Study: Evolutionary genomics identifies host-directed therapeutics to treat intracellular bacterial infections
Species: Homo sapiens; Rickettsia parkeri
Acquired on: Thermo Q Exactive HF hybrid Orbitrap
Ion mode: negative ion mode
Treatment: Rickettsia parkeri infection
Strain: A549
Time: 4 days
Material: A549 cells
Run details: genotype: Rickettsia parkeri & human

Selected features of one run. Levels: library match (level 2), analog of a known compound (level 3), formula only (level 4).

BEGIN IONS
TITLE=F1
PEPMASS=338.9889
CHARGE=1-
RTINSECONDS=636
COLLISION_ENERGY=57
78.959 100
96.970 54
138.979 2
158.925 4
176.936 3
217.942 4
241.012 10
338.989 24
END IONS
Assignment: C6H13O12P2-; most likely C6H14O12P2 as [M-H]-. No structure assigned. Class: Organooxygen compounds.
Ranked candidates for C6H14O12P2 [M-H]-: Fosfructose, O=P(O)(O)OCC1OC(O)(COP(=O)(O)O)C(O)C1O 0.30; 1,6-di-O-phosphono-fructose, O=C(COP(=O)(O)O)C(O)C(O)C(O)COP(=O)(O)O 0.14; Fructose 2,6-bisphosphate, O=P(O)(O)OCC1OC(CO)(OP(=O)(O)O)C(O)C1O 0.13; something else 0.43
Peak assignments: 338.989 C6H13O12P2- precursor; 241.012 C6H10O8P- (H3PO4 lost); 96.970 H2O4P-; 78.959 O3P-

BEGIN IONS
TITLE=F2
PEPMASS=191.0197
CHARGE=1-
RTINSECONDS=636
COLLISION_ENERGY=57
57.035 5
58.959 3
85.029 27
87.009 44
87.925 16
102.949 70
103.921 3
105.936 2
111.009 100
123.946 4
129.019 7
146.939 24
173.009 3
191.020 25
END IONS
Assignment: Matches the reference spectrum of Citric acid. Formula C6H8O7, ion [M-H]-, structure OC(=O)CC(O)(CC(=O)O)C(=O)O.
Peak assignments: 191.020 C6H7O7- precursor; 173.009 C6H5O6- (H2O lost); 129.019 C5H5O4- (CH2O3 lost); 111.009 C5H3O3- (CH4O4 lost); 87.009 C3H3O3- (C3H4O4 lost); 85.029 C4H5O2- (C2H2O5 lost); 57.035 C3H5O- (C3H2O6 lost)

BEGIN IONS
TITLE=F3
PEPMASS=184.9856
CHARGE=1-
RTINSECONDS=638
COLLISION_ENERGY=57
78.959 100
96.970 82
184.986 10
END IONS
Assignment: C3H6O7P-; most likely C3H7O7P as [M-H]-. No structure assigned.
Ranked candidates for C3H7O7P [M-H]-: 3-phosphoglyceric acid, O=C(O)C(O)COP(=O)(O)O 0.14; 2-phosphoglyceric acid, O=C(O)C(CO)OP(=O)(O)O 0.09; something else 0.77
Peak assignments: 184.986 C3H6O7P- precursor; 96.970 H2O4P- (C3H4O3 lost); 78.959 O3P- (C3H6O4 lost)

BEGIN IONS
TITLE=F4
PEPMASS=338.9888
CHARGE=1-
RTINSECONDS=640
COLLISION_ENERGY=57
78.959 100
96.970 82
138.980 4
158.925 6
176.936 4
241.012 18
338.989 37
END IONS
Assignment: C6H13O12P2-; most likely C6H14O12P2 as [M-H]-. No structure assigned.
Ranked candidates for C6H14O12P2 [M-H]-: Fosfructose, O=P(O)(O)OCC1OC(O)(COP(=O)(O)O)C(O)C1O 0.30; 1,6-di-O-phosphono-fructose, O=C(COP(=O)(O)O)C(O)C(O)C(O)COP(=O)(O)O 0.14; Fructose 2,6-bisphosphate, O=P(O)(O)OCC1OC(CO)(OP(=O)(O)O)C(O)C1O 0.13; something else 0.43
Peak assignments: 338.989 C6H13O12P2- precursor; 241.012 C6H10O8P- (H3PO4 lost); 96.970 H2O4P-; 78.959 O3P-

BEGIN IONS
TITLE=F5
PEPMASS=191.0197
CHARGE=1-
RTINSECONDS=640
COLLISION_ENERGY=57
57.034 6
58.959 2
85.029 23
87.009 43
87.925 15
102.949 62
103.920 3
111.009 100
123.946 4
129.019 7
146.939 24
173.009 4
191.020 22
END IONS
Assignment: Neutral formula C6H8O7 ([M-H]-); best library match Citric acid, SMILES O=C(O)CC(O)(CC(=O)O)C(=O)O.
Peak assignments: 191.020 C6H7O7- precursor; 173.009 C6H5O6- (H2O lost); 129.019 C5H5O4- (CH2O3 lost); 111.009 C5H3O3- (CH4O4 lost); 87.009 C3H3O3- (C3H4O4 lost); 85.029 C4H5O2- (C2H2O5 lost); 57.034 C3H5O- (C3H2O6 lost)

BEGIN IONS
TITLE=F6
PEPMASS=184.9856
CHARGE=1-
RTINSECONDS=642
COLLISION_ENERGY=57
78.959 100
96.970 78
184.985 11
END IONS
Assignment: C3H6O7P-; most likely C3H7O7P as [M-H]-. No structure assigned.
Ranked candidates for C3H7O7P [M-H]-: 3-phosphoglyceric acid, O=C(O)C(O)COP(=O)(O)O 0.14; 2-phosphoglyceric acid, O=C(O)C(CO)OP(=O)(O)O 0.10; something else 0.76
Peak assignments: 184.985 C3H6O7P- precursor; 96.970 H2O4P- (C3H4O3 lost); 78.959 O3P- (C3H6O4 lost)

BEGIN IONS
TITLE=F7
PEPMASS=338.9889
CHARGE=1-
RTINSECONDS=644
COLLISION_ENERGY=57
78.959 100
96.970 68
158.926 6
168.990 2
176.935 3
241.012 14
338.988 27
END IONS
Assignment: C6H13O12P2-; most likely C6H14O12P2 as [M-H]-. No structure assigned.
Ranked candidates for C6H14O12P2 [M-H]-: Fosfructose, O=P(O)(O)OCC1OC(O)(COP(=O)(O)O)C(O)C1O 0.30; 1,6-di-O-phosphono-fructose, O=C(COP(=O)(O)O)C(O)C(O)C(O)COP(=O)(O)O 0.14; Fructose 2,6-bisphosphate, O=P(O)(O)OCC1OC(CO)(OP(=O)(O)O)C(O)C1O 0.13; something else 0.43
Peak assignments: 338.988 C6H13O12P2- precursor; 241.012 C6H10O8P- (H3PO4 lost); 96.970 H2O4P-; 78.959 O3P-

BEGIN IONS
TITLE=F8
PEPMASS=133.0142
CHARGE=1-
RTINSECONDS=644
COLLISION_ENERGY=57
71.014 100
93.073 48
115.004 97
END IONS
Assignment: Ion formula C4H5O5-; adduct and structure open.
Peak assignments: 115.004 C4H3O4- (H2O lost); 71.014 C3H3O2- (CH2O3 lost)

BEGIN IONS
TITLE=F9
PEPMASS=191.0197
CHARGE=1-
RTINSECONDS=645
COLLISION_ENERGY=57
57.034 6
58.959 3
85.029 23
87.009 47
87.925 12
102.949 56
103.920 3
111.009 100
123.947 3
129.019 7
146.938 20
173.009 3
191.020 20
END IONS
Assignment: Citric acid, C6H8O7, [M-H]-, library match (level 2). SMILES O=C(O)CC(O)(CC(=O)O)C(=O)O.
Peak assignments: 191.020 C6H7O7- precursor; 173.009 C6H5O6- (H2O lost); 129.019 C5H5O4- (CH2O3 lost); 111.009 C5H3O3- (CH4O4 lost); 87.009 C3H3O3- (C3H4O4 lost); 85.029 C4H5O2- (C2H2O5 lost); 57.034 C3H5O- (C3H2O6 lost)

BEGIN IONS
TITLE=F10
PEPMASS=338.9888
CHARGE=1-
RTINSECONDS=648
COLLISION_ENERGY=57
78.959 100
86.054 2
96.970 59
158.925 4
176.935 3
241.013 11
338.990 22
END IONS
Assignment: C6H13O12P2-; most likely C6H14O12P2 as [M-H]-. No structure assigned.
Ranked candidates for C6H14O12P2 [M-H]-: Fosfructose, O=P(O)(O)OCC1OC(O)(COP(=O)(O)O)C(O)C1O 0.30; 1,6-di-O-phosphono-fructose, O=C(COP(=O)(O)O)C(O)C(O)C(O)COP(=O)(O)O 0.14; Fructose 2,6-bisphosphate, O=P(O)(O)OCC1OC(CO)(OP(=O)(O)O)C(O)C1O 0.13; something else 0.43
Peak assignments: 338.990 C6H13O12P2- precursor; 241.013 C6H10O8P- (H3PO4 lost); 96.970 H2O4P-; 78.959 O3P-

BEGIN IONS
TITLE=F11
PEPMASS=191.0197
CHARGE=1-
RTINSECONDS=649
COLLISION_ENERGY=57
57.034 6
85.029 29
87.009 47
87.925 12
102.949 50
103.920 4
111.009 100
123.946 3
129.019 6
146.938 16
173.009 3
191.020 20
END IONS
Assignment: Level 2: Citric acid | C6H8O7 | [M-H]- | O=C(O)CC(O)(CC(=O)O)C(=O)O.
Peak assignments: 191.020 C6H7O7- precursor; 173.009 C6H5O6- (H2O lost); 129.019 C5H5O4- (CH2O3 lost); 111.009 C5H3O3- (CH4O4 lost); 87.009 C3H3O3- (C3H4O4 lost); 85.029 C4H5O2- (C2H2O5 lost); 57.034 C3H5O- (C3H2O6 lost)

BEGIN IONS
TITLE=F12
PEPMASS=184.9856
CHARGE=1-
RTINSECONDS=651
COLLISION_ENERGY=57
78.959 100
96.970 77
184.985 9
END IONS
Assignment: C3H6O7P-; most likely C3H7O7P as [M-H]-. No structure assigned.
Ranked candidates for C3H7O7P [M-H]-: 3-phosphoglyceric acid, O=C(O)C(O)COP(=O)(O)O 0.38; 2-phosphoglyceric acid, O=C(O)C(CO)OP(=O)(O)O 0.24; phosphono 2,3-dihydroxypropanoate, O=C(OP(=O)(O)O)C(O)CO 0.06; something else 0.32
Peak assignments: 184.985 C3H6O7P- precursor; 96.970 H2O4P- (C3H4O3 lost); 78.959 O3P- (C3H6O4 lost)

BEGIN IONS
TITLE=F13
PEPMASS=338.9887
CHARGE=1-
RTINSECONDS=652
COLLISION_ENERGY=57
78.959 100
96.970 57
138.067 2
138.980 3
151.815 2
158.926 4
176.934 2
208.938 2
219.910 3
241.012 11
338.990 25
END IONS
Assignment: C6H13O12P2-; most likely C6H14O12P2 as [M-H]-. No structure assigned.
Ranked candidates for C6H14O12P2 [M-H]-: Fosfructose, O=P(O)(O)OCC1OC(O)(COP(=O)(O)O)C(O)C1O 0.30; 1,6-di-O-phosphono-fructose, O=C(COP(=O)(O)O)C(O)C(O)C(O)COP(=O)(O)O 0.14; Fructose 2,6-bisphosphate, O=P(O)(O)OCC1OC(CO)(OP(=O)(O)O)C(O)C1O 0.13; something else 0.43
Peak assignments: 338.990 C6H13O12P2- precursor; 241.012 C6H10O8P- (H3PO4 lost); 96.970 H2O4P-; 78.959 O3P-

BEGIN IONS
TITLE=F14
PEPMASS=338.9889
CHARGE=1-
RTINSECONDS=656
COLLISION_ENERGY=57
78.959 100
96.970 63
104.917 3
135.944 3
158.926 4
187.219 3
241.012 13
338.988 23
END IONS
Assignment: C6H13O12P2-; most likely C6H14O12P2 as [M-H]-. No structure assigned.
Ranked candidates for C6H14O12P2 [M-H]-: Fosfructose, O=P(O)(O)OCC1OC(O)(COP(=O)(O)O)C(O)C1O 0.30; 1,6-di-O-phosphono-fructose, O=C(COP(=O)(O)O)C(O)C(O)C(O)COP(=O)(O)O 0.14; Fructose 2,6-bisphosphate, O=P(O)(O)OCC1OC(CO)(OP(=O)(O)O)C(O)C1O 0.13; something else 0.43
Peak assignments: 338.988 C6H13O12P2- precursor; 241.012 C6H10O8P- (H3PO4 lost); 96.970 H2O4P-; 78.959 O3P-

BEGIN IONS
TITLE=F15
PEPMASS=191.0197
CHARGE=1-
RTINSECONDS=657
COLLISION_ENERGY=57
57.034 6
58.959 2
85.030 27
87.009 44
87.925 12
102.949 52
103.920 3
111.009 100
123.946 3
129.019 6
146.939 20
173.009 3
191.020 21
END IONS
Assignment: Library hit: Citric acid; C6H8O7; [M-H]-; O=C(O)CC(O)(CC(=O)O)C(=O)O. A positional isomer or stereoisomer could give the same spectrum.
Peak assignments: 191.020 C6H7O7- precursor; 173.009 C6H5O6- (H2O lost); 129.019 C5H5O4- (CH2O3 lost); 111.009 C5H3O3- (CH4O4 lost); 87.009 C3H3O3- (C3H4O4 lost); 85.030 C4H5O2- (C2H2O5 lost); 57.034 C3H5O- (C3H2O6 lost)

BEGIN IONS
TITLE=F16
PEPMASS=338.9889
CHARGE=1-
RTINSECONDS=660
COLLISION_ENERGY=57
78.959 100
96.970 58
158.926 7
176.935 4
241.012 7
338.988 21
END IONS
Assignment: C6H13O12P2-; most likely C6H14O12P2 as [M-H]-. No structure assigned. Class: Organooxygen compounds.
Ranked candidates for C6H14O12P2 [M-H]-: Fosfructose, O=P(O)(O)OCC1OC(O)(COP(=O)(O)O)C(O)C1O 0.30; 1,6-di-O-phosphono-fructose, O=C(COP(=O)(O)O)C(O)C(O)C(O)COP(=O)(O)O 0.14; Fructose 2,6-bisphosphate, O=P(O)(O)OCC1OC(CO)(OP(=O)(O)O)C(O)C1O 0.13; something else 0.43
Peak assignments: 338.988 C6H13O12P2- precursor; 241.012 C6H10O8P- (H3PO4 lost); 96.970 H2O4P-; 78.959 O3P-

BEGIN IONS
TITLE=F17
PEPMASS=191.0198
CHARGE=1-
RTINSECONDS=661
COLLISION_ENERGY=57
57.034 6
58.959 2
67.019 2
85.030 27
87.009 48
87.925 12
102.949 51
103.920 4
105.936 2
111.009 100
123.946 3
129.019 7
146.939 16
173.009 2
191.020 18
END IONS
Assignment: [M-H]- of Citric acid (C6H8O7); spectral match. O=C(O)CC(O)(CC(=O)O)C(=O)O.
Peak assignments: 191.020 C6H7O7- precursor; 173.009 C6H5O6- (H2O lost); 129.019 C5H5O4- (CH2O3 lost); 111.009 C5H3O3- (CH4O4 lost); 87.009 C3H3O3- (C3H4O4 lost); 85.030 C4H5O2- (C2H2O5 lost); 57.034 C3H5O- (C3H2O6 lost)

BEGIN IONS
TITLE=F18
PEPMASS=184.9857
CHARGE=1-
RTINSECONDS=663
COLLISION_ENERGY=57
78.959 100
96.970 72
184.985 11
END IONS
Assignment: C3H6O7P-; most likely C3H7O7P as [M-H]-. No structure assigned.
Ranked candidates for C3H7O7P [M-H]-: 3-phosphoglyceric acid, O=C(O)C(O)COP(=O)(O)O 0.08; 2-phosphoglyceric acid, O=C(O)C(CO)OP(=O)(O)O 0.07; phosphono 2,3-dihydroxypropanoate, O=C(OP(=O)(O)O)C(O)CO 0.03; something else 0.82
Peak assignments: 184.985 C3H6O7P- precursor; 96.970 H2O4P- (C3H4O3 lost); 78.959 O3P- (C3H6O4 lost)

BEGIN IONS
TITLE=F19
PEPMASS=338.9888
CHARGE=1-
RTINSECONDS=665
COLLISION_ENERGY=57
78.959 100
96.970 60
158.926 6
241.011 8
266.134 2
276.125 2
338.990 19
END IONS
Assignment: C6H13O12P2-; most likely C6H14O12P2 as [M-H]-. No structure assigned. Class: Organooxygen compounds.
Ranked candidates for C6H14O12P2 [M-H]-: Fosfructose, O=P(O)(O)OCC1OC(O)(COP(=O)(O)O)C(O)C1O 0.30; 1,6-di-O-phosphono-fructose, O=C(COP(=O)(O)O)C(O)C(O)C(O)COP(=O)(O)O 0.14; Fructose 2,6-bisphosphate, O=P(O)(O)OCC1OC(CO)(OP(=O)(O)O)C(O)C1O 0.13; something else 0.43
Peak assignments: 338.990 C6H13O12P2- precursor; 241.011 C6H10O8P- (H3PO4 lost); 96.970 H2O4P-; 78.959 O3P-

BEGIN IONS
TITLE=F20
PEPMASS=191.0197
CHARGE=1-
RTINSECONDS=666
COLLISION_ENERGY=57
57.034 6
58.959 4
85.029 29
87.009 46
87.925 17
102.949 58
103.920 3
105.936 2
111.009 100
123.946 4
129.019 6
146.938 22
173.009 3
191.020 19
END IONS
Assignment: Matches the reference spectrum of Citric acid. Formula C6H8O7, ion [M-H]-, structure C(=O)(O)CC(O)(CC(=O)O)C(=O)O.
Peak assignments: 191.020 C6H7O7- precursor; 173.009 C6H5O6- (H2O lost); 129.019 C5H5O4- (CH2O3 lost); 111.009 C5H3O3- (CH4O4 lost); 87.009 C3H3O3- (C3H4O4 lost); 85.029 C4H5O2- (C2H2O5 lost); 57.034 C3H5O- (C3H2O6 lost)
